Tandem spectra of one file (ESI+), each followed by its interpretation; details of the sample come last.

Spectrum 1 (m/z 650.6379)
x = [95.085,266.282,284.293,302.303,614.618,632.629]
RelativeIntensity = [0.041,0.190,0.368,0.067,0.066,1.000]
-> Likely formula C42H83NO3 ([M+H]+, ion C42H84NO3+). Class: Sphingolipids. tR 61.5 min.
Fragment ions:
  95.085 = C7H11+
  266.282 = C18H36N+
  284.293 = C18H38NO+
  302.303 = C18H40NO2+
  614.618 = C42H80NO+
  632.629 = C42H82NO2+

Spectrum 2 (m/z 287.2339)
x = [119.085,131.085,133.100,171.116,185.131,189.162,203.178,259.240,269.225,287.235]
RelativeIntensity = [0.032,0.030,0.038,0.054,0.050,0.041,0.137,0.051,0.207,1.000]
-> Ion formula C20H31O+; adduct and structure open. tR 61.1 min.
Fragment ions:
  119.085 = C9H11+
  131.085 = C10H11+
  133.100 = C10H13+
  171.116 = C13H15+
  185.131 = C14H17+
  189.162 = C14H21+
  203.178 = C15H23+
  259.240 = C19H31+
  269.225 = C20H29+
  287.235 = precursor

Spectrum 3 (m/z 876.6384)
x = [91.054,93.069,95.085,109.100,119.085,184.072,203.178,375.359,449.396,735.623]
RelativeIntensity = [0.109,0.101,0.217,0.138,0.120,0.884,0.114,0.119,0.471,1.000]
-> Ion formula C51H91NO8P+; adduct and structure open. Class: Glycerophospholipids. tR 62.4 min.
Fragment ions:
  91.054 = C7H7+
  93.069 = C7H9+
  95.085 = C7H11+
  109.100 = C8H13+
  119.085 = C9H11+
  184.072 = C5H15NO4P+
  203.178 = C15H23+
  375.359 = C26H47O+
  449.396 = C29H53O3+
  735.623 = C49H83O4+

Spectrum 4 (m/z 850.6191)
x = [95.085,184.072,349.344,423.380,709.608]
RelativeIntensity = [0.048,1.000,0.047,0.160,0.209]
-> Ion formula C49H89NO8P+; adduct and structure open. Class: Glycerophospholipids. tR 62.3 min.
Fragment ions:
  95.085 = C7H11+
  184.072 = C5H15NO4P+
  349.344 = C24H45O+
  423.380 = C27H51O3+
  709.608 = C47H81O4+

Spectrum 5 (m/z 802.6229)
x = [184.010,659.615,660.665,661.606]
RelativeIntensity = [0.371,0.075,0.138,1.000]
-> Level 3: PE 40:1 | C45H88NO8P | [M+H]+. tR 61.6 min.
Fragment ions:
  661.606 = C43H81O4+

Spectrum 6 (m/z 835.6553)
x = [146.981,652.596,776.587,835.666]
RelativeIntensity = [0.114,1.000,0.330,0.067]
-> [M+Na]+ of SM 42:2;O2, C47H93N2O6P. tR 60.7 min.
Fragment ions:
  146.981 = C2H5NaO4P+
  776.587 = C44H84NNaO6P+
  835.666 = precursor

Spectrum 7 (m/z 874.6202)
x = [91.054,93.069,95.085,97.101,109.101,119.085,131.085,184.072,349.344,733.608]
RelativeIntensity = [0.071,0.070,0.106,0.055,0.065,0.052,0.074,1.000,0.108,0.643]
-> Ion formula C51H89NO8P+; adduct and structure open. Class: Glycerophospholipids. tR 61.3 min.
Fragment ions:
  91.054 = C7H7+
  93.069 = C7H9+
  95.085 = C7H11+
  97.101 = C7H13+
  109.101 = C8H13+
  119.085 = C9H11+
  131.085 = C10H11+
  184.072 = C5H15NO4P+
  349.344 = C24H45O+
  733.608 = C49H81O4+

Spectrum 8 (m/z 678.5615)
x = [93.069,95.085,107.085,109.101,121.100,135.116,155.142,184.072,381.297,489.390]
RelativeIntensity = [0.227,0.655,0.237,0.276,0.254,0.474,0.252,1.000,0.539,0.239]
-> Level 3: TG 38:3 | C41H72O6 | [M+NH4]+. tR 61.0 min.
Fragment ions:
  93.069 = C7H9+
  95.085 = C7H11+
  107.085 = C8H11+
  109.101 = C8H13+
  121.100 = C9H13+
  135.116 = C10H15+
  155.142 = C10H19O+
  381.297 = C23H41O4+
  489.390 = C31H53O4+

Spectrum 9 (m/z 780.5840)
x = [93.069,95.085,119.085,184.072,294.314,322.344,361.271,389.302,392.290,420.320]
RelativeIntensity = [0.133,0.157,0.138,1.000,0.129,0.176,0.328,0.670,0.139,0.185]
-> Ion formula C45H83NO7P+; adduct and structure open. Class: Glycerophospholipids. tR 61.3 min.
Fragment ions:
  93.069 = C7H9+
  95.085 = C7H11+
  119.085 = C9H11+
  184.072 = C5H15NO4P+
  294.314 = C20H40N+
  322.344 = C22H44N+
  361.271 = C23H37O3+
  389.302 = C25H41O3+
  392.290 = C20H43NO4P+
  420.320 = C22H47NO4P+

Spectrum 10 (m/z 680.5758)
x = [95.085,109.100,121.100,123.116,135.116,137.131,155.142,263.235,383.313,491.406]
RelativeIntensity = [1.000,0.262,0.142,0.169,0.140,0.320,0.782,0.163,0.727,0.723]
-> Lipid: TG 38:2 (C41H74O6, [M+NH4]+). tR 62.4 min.
Fragment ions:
  95.085 = C7H11+
  109.100 = C8H13+
  121.100 = C9H13+
  123.116 = C9H15+
  135.116 = C10H15+
  137.131 = C10H17+
  155.142 = C10H19O+
  263.235 = C18H31O+
  383.313 = C23H43O4+
  491.406 = C31H55O4+

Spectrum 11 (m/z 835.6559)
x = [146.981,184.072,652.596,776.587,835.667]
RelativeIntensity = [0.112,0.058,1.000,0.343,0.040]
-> [M+Na]+ of SM 42:2;O2, C47H93N2O6P. tR 61.7 min.
Fragment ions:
  146.981 = C2H5NaO4P+
  776.587 = C44H84NNaO6P+
  835.667 = precursor

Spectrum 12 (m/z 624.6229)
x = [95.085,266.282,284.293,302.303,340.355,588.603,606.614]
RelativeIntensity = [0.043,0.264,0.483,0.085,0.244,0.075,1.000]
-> Likely formula C40H81NO3 ([M+H]+, ion C40H82NO3+). Class: Sphingolipids. tR 61.5 min.
Fragment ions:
  95.085 = C7H11+
  266.282 = C18H36N+
  284.293 = C18H38NO+
  302.303 = C18H40NO2+
  340.355 = C22H46NO+
  588.603 = C40H78NO+
  606.614 = C40H80NO2+

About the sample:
Organism: Mus musculus
Material: lung
Method: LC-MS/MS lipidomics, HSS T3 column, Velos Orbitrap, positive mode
Strain: C57BL/6J
Title: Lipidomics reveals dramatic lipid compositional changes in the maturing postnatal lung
Tags: lipidomics, metabolomics, lung, development, proteomics
